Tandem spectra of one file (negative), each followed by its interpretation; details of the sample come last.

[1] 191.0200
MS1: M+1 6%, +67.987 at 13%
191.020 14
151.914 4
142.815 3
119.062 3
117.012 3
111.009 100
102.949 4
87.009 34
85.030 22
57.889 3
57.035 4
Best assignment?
Putatively Citric acid (C6H8O7, [M-H]-): C(O)(CC(=O)O)(CC(=O)O)C(=O)O. It comes off at 2907 s. Energy setting: 37.
Assigned peaks: m/z 191.020 C6H7O7- precursor | m/z 111.009 C5H3O3- loss of CH4O4 | m/z 87.009 C3H3O3- | m/z 85.030 C4H5O2- | m/z 57.035 C3H5O-

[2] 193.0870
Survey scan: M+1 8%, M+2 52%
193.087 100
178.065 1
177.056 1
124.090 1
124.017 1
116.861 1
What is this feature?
Composition C11H13O3-; not identified further. It comes off at 2916 s. Energy setting: 37.
Assigned peaks: m/z 193.087 C11H13O3- precursor | m/z 178.065 C10H10O3-• | m/z 177.056 C10H9O3- loss of CH4 | m/z 124.017 C6H4O3-•
Possible structures for C11H14O3 [M-H]- (probability): 26% 6-methoxy-3,4-dimethyl-2,3-dihydro-1-benzofuran-5-ol, COc1cc2c(c(C)c1O)C(C)CO2 | 10% 1-(2-hydroxy-4-methoxy-3,6-dimethylphenyl)ethanone, COc1cc(C)c(C(C)=O)c(O)c1C | 6% 2-(hydroxymethyl)-6-methoxy-3-[(E)-prop-1-enyl]phenol, CC=Cc1ccc(OC)c(O)c1CO | 58% none of these

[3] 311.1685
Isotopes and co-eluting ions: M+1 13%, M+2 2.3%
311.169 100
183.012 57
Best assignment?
Likely formula C17H28O3S ([M-H]-, ion C17H27O3S-). Class: Benzene and substituted derivatives. It comes off at 2946 s. Energy setting: 37.
Assigned peaks: m/z 311.169 C17H27O3S- precursor | m/z 183.012 C8H7O3S-
Possible structures for C17H28O3S [M-H]- (probability): 13% 4-undecan-3-ylbenzenesulfonic acid, CCCCCCCCC(CC)c1ccc(S(=O)(=O)O)cc1 | 11% 4-undecan-6-ylbenzenesulfonic acid, CCCCCC(CCCCC)c1ccc(S(=O)(=O)O)cc1 | 7% C11-LAS, CCCCCCC(CCCC)c1ccc(S(=O)(=O)O)cc1 | 7% 4-undecan-2-ylbenzenesulfonic acid, CCCCCCCCCC(C)c1ccc(S(=O)(=O)O)cc1 | 62% none of these

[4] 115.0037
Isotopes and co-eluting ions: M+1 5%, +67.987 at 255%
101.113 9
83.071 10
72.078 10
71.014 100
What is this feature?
Likely formula C4H4O4 ([M-H]-, ion C4H3O4-). It comes off at 3002 s. Energy setting: 37.
Assigned peaks: m/z 71.014 C3H3O2- loss of CO2
Possible structures for C4H4O4 [M-H]- (probability): 48% Fumaric acid, O=C(O)C=CC(=O)O | 7% 2-methyl-3-oxooxirane-2-carboxylic acid, CC1(C(=O)O)OC1=O | 7% 3-hydroxy-4-oxobut-2-enoic acid, O=CC(O)=CC(=O)O | 38% none of these

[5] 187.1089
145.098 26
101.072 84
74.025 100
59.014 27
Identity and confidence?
Likely formula C8H16N2O3 ([M-H]-, ion C8H15N2O3-). Class: Carboxylic acids and derivatives. It comes off at 3175 s. Energy setting: 37.
Assigned peaks: m/z 145.098 C6H13N2O2- loss of C2H2O | m/z 101.072 C4H9N2O- loss of C4H6O2 | m/z 74.025 C2H4NO2- | m/z 59.014 C2H3O2-

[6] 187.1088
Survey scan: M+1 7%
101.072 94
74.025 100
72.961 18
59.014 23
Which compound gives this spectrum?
Likely formula C8H16N2O3 ([M-H]-, ion C8H15N2O3-). Class: Carboxylic acids and derivatives. It comes off at 3201 s. Energy setting: 37.
Assigned peaks: m/z 101.072 C4H9N2O- loss of C4H6O2 | m/z 74.025 C2H4NO2- | m/z 59.014 C2H3O2-

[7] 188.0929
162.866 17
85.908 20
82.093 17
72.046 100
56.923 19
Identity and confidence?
Likely formula C8H15NO4 ([M-H]-, ion C8H14NO4-). It comes off at 3404 s. Energy setting: 37.
Assigned peaks: m/z 72.046 C3H6NO-

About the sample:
Sample origin: Mus musculus
Acquired on: Thermo Q Exactive Plus Orbitrap
Treatment: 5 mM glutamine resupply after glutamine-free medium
Material: primary hepatocytes
Genotype: wild type
Time: 60 min after glutamine
This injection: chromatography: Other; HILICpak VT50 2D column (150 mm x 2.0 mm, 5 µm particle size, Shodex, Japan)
Title: GLS2KO vs WT mouse hepatocytes
Accession: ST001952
